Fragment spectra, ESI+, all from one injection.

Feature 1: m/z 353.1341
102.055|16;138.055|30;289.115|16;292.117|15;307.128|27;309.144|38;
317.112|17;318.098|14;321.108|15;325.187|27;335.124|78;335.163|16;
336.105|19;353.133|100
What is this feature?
The ion is C16H21N2O7+. Observed at 134 s.
Fragment ions: 102.055 C4H8NO2+; 138.055 C7H8NO2+; 309.144 C15H21N2O5+ (loss of CO2); 318.098 C16H16NO6+ (loss of H2O + NH3); 321.108 C15H17N2O6+ (loss of CH4O); 335.124 C16H19N2O6+ (loss of H2O); 353.133 precursor

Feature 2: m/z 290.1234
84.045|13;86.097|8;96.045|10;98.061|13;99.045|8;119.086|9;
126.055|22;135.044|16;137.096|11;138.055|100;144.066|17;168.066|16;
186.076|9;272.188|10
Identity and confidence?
The ion is C12H20NO7+. Observed at 133 s.
Fragment ions: 84.045 C4H6NO+; 86.097 C5H12N+; 96.045 C5H6NO+ (loss of C7H14O6); 98.061 C5H8NO+ (loss of C7H12O6); 99.045 C5H7O2+ (loss of C7H13NO5); 119.086 C9H11+ (loss of C3H9NO7); 126.055 C6H8NO2+ (loss of C6H12O5); 135.044 C8H7O2+ (loss of C4H13NO5); 137.096 C9H13O+ (loss of C3H7NO6); 138.055 C7H8NO2+ (loss of C5H12O5); 144.066 C6H10NO3+ (loss of C6H10O4); 168.066 C8H10NO3+ (loss of C4H10O4); 186.076 C8H12NO4+ (loss of C4H8O3)

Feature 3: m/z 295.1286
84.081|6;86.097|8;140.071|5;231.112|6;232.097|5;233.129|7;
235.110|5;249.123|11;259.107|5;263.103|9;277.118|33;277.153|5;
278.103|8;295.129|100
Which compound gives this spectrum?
The ion is C14H19N2O5+. Observed at 132 s.
Fragment ions: 84.081 C5H10N+; 86.097 C5H12N+; 140.071 C7H10NO2+ (loss of C7H9NO3); 231.112 C13H15N2O2+ (loss of CH2O2 + H2O); 232.097 C13H14NO3+ (loss of CH5NO2); 233.129 C13H17N2O2+ (loss of CH2O3); 249.123 C13H17N2O3+ (loss of CH2O2); 263.103 C13H15N2O4+ (loss of CH4O); 277.118 C14H17N2O4+ (loss of H2O); 278.103 C14H16NO5+ (loss of NH3); 295.129 precursor

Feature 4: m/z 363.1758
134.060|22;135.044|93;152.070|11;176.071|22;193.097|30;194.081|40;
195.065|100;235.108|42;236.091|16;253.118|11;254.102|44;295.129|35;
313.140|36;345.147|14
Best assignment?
Ion C15H27N2O8+, likely [M+H]+ of C15H26N2O8; structure open. Observed at 136 s.
Chance of each structure for C15H26N2O8 [M+H]+: COC(=O)C1(OC)CC(O)C(NC(C)=O)C(C(NC(C)=O)C(C)O)O1 (in silico): 0.14; none of these: 0.86
Fragment ions: 134.060 C8H8NO+; 135.044 C8H7O2+; 152.070 C8H10NO2+; 176.071 C10H10NO2+ (loss of C5H17NO6); 193.097 C10H13N2O2+ (loss of C5H14O6); 194.081 C10H12NO3+ (loss of C5H15NO5); 195.065 C10H11O4+ (loss of C5H16N2O4); 235.108 C12H15N2O3+ (loss of C3H12O5); 254.102 C12H16NO5+ (loss of C3H11NO3); 295.129 C14H19N2O5+ (loss of CH8O3); 313.140 C14H21N2O6+ (loss of CH6O2)

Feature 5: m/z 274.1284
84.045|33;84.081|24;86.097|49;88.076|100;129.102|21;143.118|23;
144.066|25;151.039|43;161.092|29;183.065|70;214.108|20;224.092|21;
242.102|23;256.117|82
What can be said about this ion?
The ion is C12H20NO6+. Observed at 134 s.
Fragment ions: 84.045 C4H6NO+ (loss of C8H14O5); 84.081 C5H10N+ (loss of C7H10O6); 86.097 C5H12N+ (loss of C7H8O6); 88.076 C4H10NO+ (loss of C8H10O5); 144.066 C6H10NO3+ (loss of C6H10O3); 183.065 C9H11O4+ (loss of C3H9NO2); 214.108 C10H16NO4+ (loss of C2H4O2); 224.092 C11H14NO4+ (loss of CH6O2)

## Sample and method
Source given for the study: environmental samples
Instrument: Q Exactive
Preparation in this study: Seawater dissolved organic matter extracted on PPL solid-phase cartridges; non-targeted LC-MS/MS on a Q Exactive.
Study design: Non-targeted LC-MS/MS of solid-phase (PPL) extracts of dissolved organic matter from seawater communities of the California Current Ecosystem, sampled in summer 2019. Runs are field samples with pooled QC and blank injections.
Extract: PPL solid-phase extraction
Material: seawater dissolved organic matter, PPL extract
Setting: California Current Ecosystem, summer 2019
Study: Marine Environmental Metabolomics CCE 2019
